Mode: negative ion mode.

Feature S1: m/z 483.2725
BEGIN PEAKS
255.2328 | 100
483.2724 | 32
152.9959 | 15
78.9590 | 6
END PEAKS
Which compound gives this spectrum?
lysophosphatidylglycerol; LPG 16:0; C22H45O9P; [M-H]-. Collision energy 27.5.
Peaks: 483.2724 C22H44O9P- precursor; 255.2328 C16H31O2-; 152.9959 C3H6O5P-; 78.9590 O3P-

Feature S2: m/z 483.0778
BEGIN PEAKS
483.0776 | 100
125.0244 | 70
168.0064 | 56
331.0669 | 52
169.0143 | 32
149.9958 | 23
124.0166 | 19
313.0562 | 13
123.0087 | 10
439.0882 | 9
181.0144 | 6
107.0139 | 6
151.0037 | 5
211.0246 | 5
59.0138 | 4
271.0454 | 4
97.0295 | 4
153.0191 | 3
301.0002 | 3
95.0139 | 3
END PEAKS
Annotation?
Tentative: [3,4,5-trihydroxy-6-(3,4,5-trihydroxybenzoyl)oxyoxan-2-yl]methyl 3,4,5-trihydroxybenzoate (C20H20O14, [M-H]-), O=C(OCC1OC(OC(=O)c2cc(O)c(O)c(O)c2)C(O)C(O)C1O)c1cc(O)c(O)c(O)c1, or a close isomer. Belongs to Tannins. Collision energy 27.5.
Peaks: 483.0776 C20H19O14- precursor; 331.0669 C13H15O10-; 313.0562 C13H13O9-; 271.0454 C11H11O8-; 211.0246 C9H7O6-; 169.0143 C7H5O5-; 168.0064 C7H4O5-•; 153.0191 C7H5O4-; 125.0244 C6H5O3-; 124.0166 C6H4O3-•; 97.0295 C5H5O2-; 95.0139 C5H3O2-; 59.0138 C2H3O2-

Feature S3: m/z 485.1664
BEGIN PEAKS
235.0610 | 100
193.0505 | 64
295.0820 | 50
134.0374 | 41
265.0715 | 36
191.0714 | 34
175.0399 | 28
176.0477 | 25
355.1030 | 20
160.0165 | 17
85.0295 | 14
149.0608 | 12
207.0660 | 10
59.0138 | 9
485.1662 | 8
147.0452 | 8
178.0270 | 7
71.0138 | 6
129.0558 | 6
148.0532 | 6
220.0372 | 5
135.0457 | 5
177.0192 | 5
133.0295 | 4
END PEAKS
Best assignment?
Likely formula C22H30O12 ([M-H]-, ion C22H29O12-). Estimated probability 0.99. Collision energy 27.5.
Peaks: 485.1662 C22H29O12- precursor; 355.1030 C16H19O9-; 295.0820 C14H15O7-; 265.0715 C13H13O6-; 235.0610 C12H11O5-; 207.0660 C11H11O4-; 193.0505 C10H9O4-; 191.0714 C11H11O3-; 177.0192 C9H5O4-; 176.0477 C10H8O3-•; 175.0399 C10H7O3-; 149.0608 C9H9O2-; 147.0452 C9H7O2-; 135.0457 C8H7O2-; 134.0374 C8H6O2-•; 133.0295 C8H5O2-; 129.0558 C6H9O3-; 85.0295 C4H5O2-; 71.0138 C3H3O2-; 59.0138 C2H3O2-

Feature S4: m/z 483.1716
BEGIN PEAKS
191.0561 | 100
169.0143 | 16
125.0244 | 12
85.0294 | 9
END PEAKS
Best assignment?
Ion formula probably C19H31O14-. Estimated probability 0.51. Collision energy 27.5.
Peaks: 191.0561 C7H11O6-; 169.0143 C7H5O5-; 125.0244 C6H5O3-; 85.0294 C4H5O2-

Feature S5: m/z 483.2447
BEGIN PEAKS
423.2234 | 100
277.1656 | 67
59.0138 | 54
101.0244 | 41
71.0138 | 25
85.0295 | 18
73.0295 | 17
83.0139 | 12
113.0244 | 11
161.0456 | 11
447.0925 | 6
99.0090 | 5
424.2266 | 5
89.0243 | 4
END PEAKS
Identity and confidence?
Ion formula C21H39O12-; adduct and structure open. Class: Fatty Acyls. Estimated probability 0.99. Collision energy 27.5.
Peaks: 423.2234 C19H35O10- (loss of C2H4O2); 277.1656 C13H25O6-; 161.0456 C6H9O5-; 113.0244 C5H5O3-; 101.0244 C4H5O3-; 99.0090 C4H3O3-; 89.0243 C3H5O3-; 85.0295 C4H5O2-; 83.0139 C4H3O2-; 73.0295 C3H5O2-; 71.0138 C3H3O2-; 59.0138 C2H3O2-

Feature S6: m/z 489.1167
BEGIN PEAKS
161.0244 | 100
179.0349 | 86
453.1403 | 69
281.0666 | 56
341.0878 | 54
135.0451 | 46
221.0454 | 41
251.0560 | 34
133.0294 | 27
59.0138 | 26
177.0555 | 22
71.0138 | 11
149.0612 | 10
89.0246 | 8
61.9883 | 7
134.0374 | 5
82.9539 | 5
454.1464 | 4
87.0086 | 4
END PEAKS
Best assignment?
Likely formula C21H26O11 ([M+Cl]-, ion C21H26ClO11-). Estimated probability 0.97. Collision energy 27.5.
Structure candidates for C21H26O11 [M+Cl]-, most likely first: 0.19 CC1CC(OC2OC(COC(=O)C=Cc3ccc(O)c(O)c3)C(O)C(O)C2O)CC(=O)O1 (in silico); 0.81 none of these
Peaks: 453.1403 C21H25O11- (loss of HCl); 341.0878 C15H17O9-; 281.0666 C13H13O7-; 251.0560 C12H11O6-; 221.0454 C11H9O5-; 179.0349 C9H7O4-; 177.0555 C10H9O3-; 161.0244 C9H5O3-; 149.0612 C9H9O2-; 135.0451 C8H7O2-; 133.0294 C8H5O2-; 89.0246 C3H5O3-; 87.0086 C3H3O3-; 82.9539 ClO3-; 71.0138 C3H3O2-; 59.0138 C2H3O2-

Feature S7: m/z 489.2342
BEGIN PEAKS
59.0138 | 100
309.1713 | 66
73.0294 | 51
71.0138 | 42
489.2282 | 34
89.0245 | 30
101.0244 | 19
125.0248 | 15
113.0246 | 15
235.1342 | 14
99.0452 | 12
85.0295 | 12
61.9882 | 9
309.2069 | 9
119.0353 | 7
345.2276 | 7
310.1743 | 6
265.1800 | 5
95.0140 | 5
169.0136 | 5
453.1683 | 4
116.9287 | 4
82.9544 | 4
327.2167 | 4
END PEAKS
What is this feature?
Likely formula C23H38O11 ([M-H]-, ion C23H37O11-). Estimated probability 0.90. Collision energy 27.5.
Peaks: 345.2276 C18H33O6-; 327.2167 C18H31O5-; 309.2069 C18H29O4-; 309.1713 C17H25O5-; 265.1800 C16H25O3-; 235.1342 C14H19O3-; 169.0136 C7H5O5-; 125.0248 C6H5O3-; 119.0353 C4H7O4-; 113.0246 C5H5O3-; 101.0244 C4H5O3-; 99.0452 C5H7O2-; 95.0140 C5H3O2-; 89.0245 C3H5O3-; 85.0295 C4H5O2-; 73.0294 C3H5O2-; 71.0138 C3H3O2-; 59.0138 C2H3O2-

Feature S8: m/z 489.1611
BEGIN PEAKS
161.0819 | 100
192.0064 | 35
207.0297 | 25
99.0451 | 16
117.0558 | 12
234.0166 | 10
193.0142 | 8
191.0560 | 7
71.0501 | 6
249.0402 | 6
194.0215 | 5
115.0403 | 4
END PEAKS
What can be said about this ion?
Ion formula probably C21H29O13-. Estimated probability 0.81. Collision energy 27.5.
Peaks: 249.0402 C12H9O6-; 234.0166 C11H6O6-•; 207.0297 C10H7O5-; 193.0142 C9H5O5-; 191.0560 C7H11O6-; 161.0819 C7H13O4-; 117.0558 C5H9O3-; 115.0403 C5H7O3-; 99.0451 C5H7O2-; 71.0501 C4H7O-

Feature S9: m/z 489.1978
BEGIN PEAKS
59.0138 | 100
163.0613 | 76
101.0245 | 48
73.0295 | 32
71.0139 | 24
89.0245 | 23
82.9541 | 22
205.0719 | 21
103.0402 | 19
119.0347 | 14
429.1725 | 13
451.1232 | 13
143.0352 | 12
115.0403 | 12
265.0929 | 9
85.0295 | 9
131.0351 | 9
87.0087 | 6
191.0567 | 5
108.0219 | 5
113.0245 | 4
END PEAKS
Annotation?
Ion formula C22H33O12-; adduct and structure open. Class: Organooxygen compounds. Estimated probability 1.00. Collision energy 27.5.
Peaks: 265.0929 C10H17O8-; 205.0719 C8H13O6-; 191.0567 C7H11O6-; 163.0613 C6H11O5-; 143.0352 C6H7O4-; 131.0351 C5H7O4-; 119.0347 C4H7O4-; 115.0403 C5H7O3-; 113.0245 C5H5O3-; 103.0402 C4H7O3-; 101.0245 C4H5O3-; 89.0245 C3H5O3-; 87.0087 C3H3O3-; 85.0295 C4H5O2-; 73.0295 C3H5O2-; 71.0139 C3H3O2-; 59.0138 C2H3O2-

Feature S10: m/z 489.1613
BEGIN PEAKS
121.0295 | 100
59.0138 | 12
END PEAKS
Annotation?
Likely formula C19H26O11 ([M+CH3COO]-, ion C21H29O13-). Class: Organooxygen compounds. Estimated probability 0.92. Collision energy 27.5.
Peaks: 121.0295 C7H5O2-; 59.0138 C2H3O2-

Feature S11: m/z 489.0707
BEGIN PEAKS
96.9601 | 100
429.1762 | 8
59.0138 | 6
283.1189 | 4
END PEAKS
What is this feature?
Formula only (level 4): C19H22O13S, [M-H]-. Collision energy 27.5.
Peaks: 96.9601 HO4S-; 59.0138 C2H3O2-

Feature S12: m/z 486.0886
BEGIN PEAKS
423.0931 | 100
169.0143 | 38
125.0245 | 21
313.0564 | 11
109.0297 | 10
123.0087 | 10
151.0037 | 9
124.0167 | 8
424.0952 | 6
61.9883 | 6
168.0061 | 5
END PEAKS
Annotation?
Ion C19H20NO14-; neutral C19H21NO14, RDBE 10; structure open. Collision energy 27.5.
Peaks: 313.0564 C13H13O9-; 169.0143 C7H5O5-; 125.0245 C6H5O3-; 109.0297 C6H5O2-

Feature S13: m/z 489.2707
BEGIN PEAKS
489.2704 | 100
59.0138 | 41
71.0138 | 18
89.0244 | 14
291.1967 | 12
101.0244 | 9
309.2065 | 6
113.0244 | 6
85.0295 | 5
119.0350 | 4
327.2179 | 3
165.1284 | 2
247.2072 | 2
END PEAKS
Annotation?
Likely formula C24H42O10 ([M-H]-, ion C24H41O10-). Class: Fatty Acyls. Estimated probability 0.99. Collision energy 27.5.
Structure candidates for C24H42O10 [M-H]-, most likely first: 0.12 CCC=CCC(OC1OC(CO)C(O)C(O)C1O)C(O)C=CC(O)CCCCCCCC(=O)O (in silico); 0.88 none of these
Peaks: 489.2704 C24H41O10- precursor; 327.2179 C18H31O5-; 309.2065 C18H29O4-; 291.1967 C18H27O3-; 247.2072 C17H27O-; 165.1284 C11H17O-; 119.0350 C4H7O4-; 113.0244 C5H5O3-; 101.0244 C4H5O3-; 89.0244 C3H5O3-; 85.0295 C4H5O2-; 71.0138 C3H3O2-; 59.0138 C2H3O2-

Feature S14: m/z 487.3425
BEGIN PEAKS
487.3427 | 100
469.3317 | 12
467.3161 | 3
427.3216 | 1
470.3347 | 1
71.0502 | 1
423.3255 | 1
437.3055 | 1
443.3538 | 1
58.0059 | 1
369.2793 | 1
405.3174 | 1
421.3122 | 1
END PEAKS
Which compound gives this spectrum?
Ion formula C30H47O5-; adduct and structure open. Class: Prenol lipids. Estimated probability 1.00. Collision energy 27.5.
Peaks: 487.3427 C30H47O5- precursor; 469.3317 C30H45O4- (loss of H2O); 443.3538 C29H47O3- (loss of CO2); 437.3055 C29H41O3- (loss of CH6O2); 427.3216 C28H43O3- (loss of C2H4O2); 423.3255 C29H43O2- (loss of CH2O2 + H2O); 421.3122 C29H41O2- (loss of CH6O3); 405.3174 C29H41O- (loss of CH6O4); 369.2793 C25H37O2-; 71.0502 C4H7O-

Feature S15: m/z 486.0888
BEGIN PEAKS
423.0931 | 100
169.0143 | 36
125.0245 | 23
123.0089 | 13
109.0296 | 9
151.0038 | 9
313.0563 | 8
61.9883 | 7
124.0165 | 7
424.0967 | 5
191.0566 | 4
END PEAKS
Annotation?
Ion C19H20NO14-; neutral C19H21NO14, RDBE 10; structure open. Collision energy 27.5.
Peaks: 313.0563 C13H13O9-; 191.0566 C7H11O6-; 169.0143 C7H5O5-; 125.0245 C6H5O3-; 109.0296 C6H5O2-

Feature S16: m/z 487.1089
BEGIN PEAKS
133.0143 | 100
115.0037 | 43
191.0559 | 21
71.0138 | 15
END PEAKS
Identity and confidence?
Ion formula probably C20H23O14-. Estimated probability 0.51. Collision energy 27.5.
Peaks: 191.0559 C7H11O6-; 133.0143 C4H5O5-; 115.0037 C4H3O4-; 71.0138 C3H3O2-

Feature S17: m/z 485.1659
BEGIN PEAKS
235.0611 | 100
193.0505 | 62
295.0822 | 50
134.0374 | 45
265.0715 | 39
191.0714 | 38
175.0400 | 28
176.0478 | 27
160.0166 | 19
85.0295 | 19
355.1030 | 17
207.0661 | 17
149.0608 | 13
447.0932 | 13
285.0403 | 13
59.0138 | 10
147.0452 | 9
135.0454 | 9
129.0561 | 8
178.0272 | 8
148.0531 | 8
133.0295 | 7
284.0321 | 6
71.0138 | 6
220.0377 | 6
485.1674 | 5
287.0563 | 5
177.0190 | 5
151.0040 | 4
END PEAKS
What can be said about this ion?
Likely formula C22H30O12 ([M-H]-, ion C22H29O12-). Estimated probability 0.98. Collision energy 27.5.
Peaks: 485.1674 C22H29O12- precursor; 355.1030 C16H19O9-; 295.0822 C14H15O7-; 265.0715 C13H13O6-; 235.0611 C12H11O5-; 207.0661 C11H11O4-; 193.0505 C10H9O4-; 191.0714 C11H11O3-; 177.0190 C9H5O4-; 176.0478 C10H8O3-•; 175.0400 C10H7O3-; 149.0608 C9H9O2-; 147.0452 C9H7O2-; 135.0454 C8H7O2-; 134.0374 C8H6O2-•; 133.0295 C8H5O2-; 129.0561 C6H9O3-; 85.0295 C4H5O2-; 71.0138 C3H3O2-; 59.0138 C2H3O2-

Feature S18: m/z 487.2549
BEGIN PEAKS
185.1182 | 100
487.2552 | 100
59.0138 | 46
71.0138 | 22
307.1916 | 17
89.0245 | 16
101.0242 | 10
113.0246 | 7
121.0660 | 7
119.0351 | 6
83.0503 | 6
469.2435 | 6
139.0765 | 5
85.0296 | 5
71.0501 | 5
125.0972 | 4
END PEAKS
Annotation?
Likely formula C24H40O10 ([M-H]-, ion C24H39O10-). Estimated probability 0.99. Collision energy 27.5.
Peaks: 487.2552 C24H39O10- precursor; 469.2435 C24H37O9- (loss of H2O); 307.1916 C18H27O4-; 185.1182 C10H17O3-; 139.0765 C8H11O2-; 125.0972 C8H13O-; 121.0660 C8H9O-; 119.0351 C4H7O4-; 113.0246 C5H5O3-; 101.0242 C4H5O3-; 89.0245 C3H5O3-; 85.0296 C4H5O2-; 83.0503 C5H7O-; 71.0501 C4H7O-; 71.0138 C3H3O2-; 59.0138 C2H3O2-

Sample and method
Source given for the study: Bergenia purpurascens
MS platform: Q Exactive
Dataset: Reference metabolome of Bergenia purpurascens, several tissues, redundant spectra removed
